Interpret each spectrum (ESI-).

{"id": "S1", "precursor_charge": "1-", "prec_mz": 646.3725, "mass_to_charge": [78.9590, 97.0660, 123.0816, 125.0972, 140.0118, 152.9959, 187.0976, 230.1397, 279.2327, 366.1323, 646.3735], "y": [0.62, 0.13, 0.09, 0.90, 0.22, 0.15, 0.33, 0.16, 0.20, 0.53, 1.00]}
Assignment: Ion formula C32H57NO10P-; adduct and structure open. Likely class: Glycerophospholipids. (p = 1.00).
Peaks: 78.9590: O3P-; 97.0660: C6H9O-; 123.0816: C8H11O-; 125.0972: C8H13O-; 140.0118: C2H7NO4P-; 152.9959: C3H6O5P-; 187.0976: C9H15O4-; 230.1397: C11H20NO4-; 279.2327: C18H31O2-; 366.1323: C14H25NO8P-; 646.3735: precursor

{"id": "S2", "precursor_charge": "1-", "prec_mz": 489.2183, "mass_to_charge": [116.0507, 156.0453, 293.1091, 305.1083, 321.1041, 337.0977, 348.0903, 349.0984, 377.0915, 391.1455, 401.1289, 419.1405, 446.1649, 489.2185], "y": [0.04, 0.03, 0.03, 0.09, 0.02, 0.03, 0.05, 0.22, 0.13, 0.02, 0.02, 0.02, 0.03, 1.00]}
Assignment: C32H29N2O3-; most likely C32H30N2O3 as [M-H]-. No structure assigned. Likely class: Prenol lipids. (p = 0.96).
Peaks: 116.0507: C8H6N-; 156.0453: C10H6NO-; 293.1091: C21H13N2-; 305.1083: C22H13N2-; 321.1041: C22H13N2O-; 337.0977: C22H13N2O2-; 348.0903: C23H12N2O2-•; 349.0984: C23H13N2O2-; 391.1455: C26H19N2O2- loss of C6H10O; 401.1289: C27H17N2O2- loss of C5H12O; 419.1405: C27H19N2O3- loss of C5H10; 446.1649: C29H22N2O3-•; 489.2185: precursor
Chance of each structure for C32H30N2O3 [M-H]-: Terrequinone A, C=CC(C)(C)c1[nH]c2ccccc2c1C1=C(O)C(=O)C(c2c[nH]c3ccccc23)=C(CC=C(C)C)C1=O, p=19%; C=CC(C)(C)c1[nH]c2ccccc2c1C1=C(CC=C(C)C)C(O)=C(c2c[nH]c3ccccc23)C(=O)C1=O, p=11%; C=CC(C)(C)n1cc(C2=C(O)C(=O)C(c3c[nH]c4ccccc34)=C(CC=C(C)C)C2=O)c2ccccc21 (in silico), p=7%; none of these, p=63%

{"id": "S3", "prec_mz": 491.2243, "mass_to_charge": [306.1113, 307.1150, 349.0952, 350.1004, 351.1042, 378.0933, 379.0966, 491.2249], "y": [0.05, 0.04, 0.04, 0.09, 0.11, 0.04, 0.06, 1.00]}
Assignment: No confident match or formula.

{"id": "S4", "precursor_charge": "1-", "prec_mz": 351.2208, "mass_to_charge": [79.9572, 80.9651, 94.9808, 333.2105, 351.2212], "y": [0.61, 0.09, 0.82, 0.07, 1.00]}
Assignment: C17H35O5S-; most likely C17H36O5S as [M-H]-. No structure assigned. (p = 0.98).
Peaks: 80.9651: HO3S-; 94.9808: CH3O3S-; 333.2105: C17H33O4S- loss of H2O; 351.2212: precursor
Chance of each structure for C17H36O5S [M-H]-: CCCCCCCCCCCCCCOCC(O)CS(=O)(=O)O (in silico), p=8%; CCCCCCCCCCCCCCC(O)C(O)CS(=O)(=O)O (in silico), p=7%; none of these, p=85%

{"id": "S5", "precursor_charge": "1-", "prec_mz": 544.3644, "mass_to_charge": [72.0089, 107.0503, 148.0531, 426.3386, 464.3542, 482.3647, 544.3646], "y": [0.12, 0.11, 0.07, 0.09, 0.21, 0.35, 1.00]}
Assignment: Best ion formula, uncertain: C32H50NO6-. (p = 0.74).
Peaks: 72.0089: C2H2NO2-; 107.0503: C7H7O-; 148.0531: C9H8O2-•; 426.3386: C28H44NO2-; 464.3542: C31H46NO2- loss of CH4O4; 482.3647: C31H48NO3- loss of CH2O3; 544.3646: precursor

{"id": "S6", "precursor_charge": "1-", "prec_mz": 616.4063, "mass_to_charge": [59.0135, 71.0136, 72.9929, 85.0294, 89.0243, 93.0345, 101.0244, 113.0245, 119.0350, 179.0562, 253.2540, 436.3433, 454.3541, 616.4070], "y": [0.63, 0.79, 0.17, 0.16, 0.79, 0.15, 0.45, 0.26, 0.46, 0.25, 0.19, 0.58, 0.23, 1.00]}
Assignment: Ion formula C32H58NO10-; adduct and structure open. Likely class: Fatty Acyls. (p = 0.98).
Peaks: 59.0135: C2H3O2-; 71.0136: C3H3O2-; 72.9929: C2HO3-; 85.0294: C4H5O2-; 89.0243: C3H5O3-; 93.0345: C6H5O-; 101.0244: C4H5O3-; 113.0245: C5H5O3-; 119.0350: C4H7O4-; 179.0562: C6H11O6-; 253.2540: C17H33O-; 436.3433: C26H46NO4-; 454.3541: C26H48NO5-; 616.4070: precursor

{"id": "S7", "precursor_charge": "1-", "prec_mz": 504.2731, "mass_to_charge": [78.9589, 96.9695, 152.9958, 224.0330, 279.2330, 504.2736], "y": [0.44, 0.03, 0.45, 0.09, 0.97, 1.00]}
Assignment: C24H43NO8P-; most likely C24H44NO8P as [M-H]-. No structure assigned. Likely class: Glycerophospholipids. (p = 0.99).
Peaks: 78.9589: O3P-; 152.9958: C3H6O5P-; 224.0330: C6H11NO6P-; 279.2330: C18H31O2-; 504.2736: precursor
Chance of each structure for C24H44NO8P [M-H]-: CCCCCC=CCC=CCCCCCCCC(=O)OCC(O)COP(=O)(O)OCCNC=O (in silico), p=18%; CCCCC=CCC=CCCCCCCCC(=O)NCCOP(=O)(O)OCC(O)COC(C)=O, p=6%; none of these, p=76%

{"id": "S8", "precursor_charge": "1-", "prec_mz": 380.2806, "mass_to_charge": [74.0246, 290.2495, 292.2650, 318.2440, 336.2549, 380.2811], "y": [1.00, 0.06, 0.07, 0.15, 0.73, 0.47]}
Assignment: Ion formula C22H38NO4-; adduct and structure open. Likely class: Carboxylic acids and derivatives. (p = 1.00).
Peaks: 74.0246: C2H4NO2-; 290.2495: C19H32NO- loss of C3H6O3; 292.2650: C19H34NO- loss of C3H4O3; 318.2440: C20H32NO2- loss of C2H6O2; 336.2549: C20H34NO3- loss of C2H4O; 380.2811: precursor

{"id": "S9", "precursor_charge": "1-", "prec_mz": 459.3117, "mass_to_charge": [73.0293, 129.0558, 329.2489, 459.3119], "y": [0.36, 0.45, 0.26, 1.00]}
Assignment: Ion formula C28H43O5-; adduct and structure open. Likely class: Steroids and steroid derivatives. (p = 1.00).
Peaks: 73.0293: C3H5O2-; 129.0558: C6H9O3-; 329.2489: C22H33O2-; 459.3119: precursor

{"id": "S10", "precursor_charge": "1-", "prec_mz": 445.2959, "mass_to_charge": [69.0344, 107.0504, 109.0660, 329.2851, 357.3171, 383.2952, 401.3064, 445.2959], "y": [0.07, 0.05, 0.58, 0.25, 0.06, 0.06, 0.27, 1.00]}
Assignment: C27H41O5-; most likely C27H42O5 as [M-H]-. No structure assigned. (p = 0.99).
Peaks: 69.0344: C4H5O-; 107.0504: C7H7O-; 109.0660: C7H9O-; 329.2851: C23H37O-; 357.3171: C25H41O- loss of C2O4; 383.2952: C26H39O2- loss of CH2O3; 401.3064: C26H41O3- loss of CO2; 445.2959: precursor
Chance of each structure for C27H42O5 [M-H]-: CC(C)CCCC(C)C1CCC2C(C(=O)O)C(C3(C)CCC(=O)C=C3C(=O)O)CCC12C, p=31%; none of these, p=69%

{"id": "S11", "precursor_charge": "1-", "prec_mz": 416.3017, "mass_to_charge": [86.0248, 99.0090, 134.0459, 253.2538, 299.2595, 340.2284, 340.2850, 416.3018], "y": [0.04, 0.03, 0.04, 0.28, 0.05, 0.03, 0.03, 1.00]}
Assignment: Best ion formula, uncertain: C22H42NO6-. (p = 0.65).
Peaks: 86.0248: C3H4NO2-; 99.0090: C4H3O3-; 134.0459: C4H8NO4-; 253.2538: C17H33O-; 299.2595: C18H35O3-; 340.2850: C20H38NO3- loss of C2H4O3; 416.3018: precursor

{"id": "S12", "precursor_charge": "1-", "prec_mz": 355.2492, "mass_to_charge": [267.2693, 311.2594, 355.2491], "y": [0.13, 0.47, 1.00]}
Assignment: C20H35O5-; most likely C20H36O5 as [M-H]-. No structure assigned. (p = 0.99).
Peaks: 267.2693: C18H35O- loss of C2O4; 311.2594: C19H35O3- loss of CO2; 355.2491: precursor
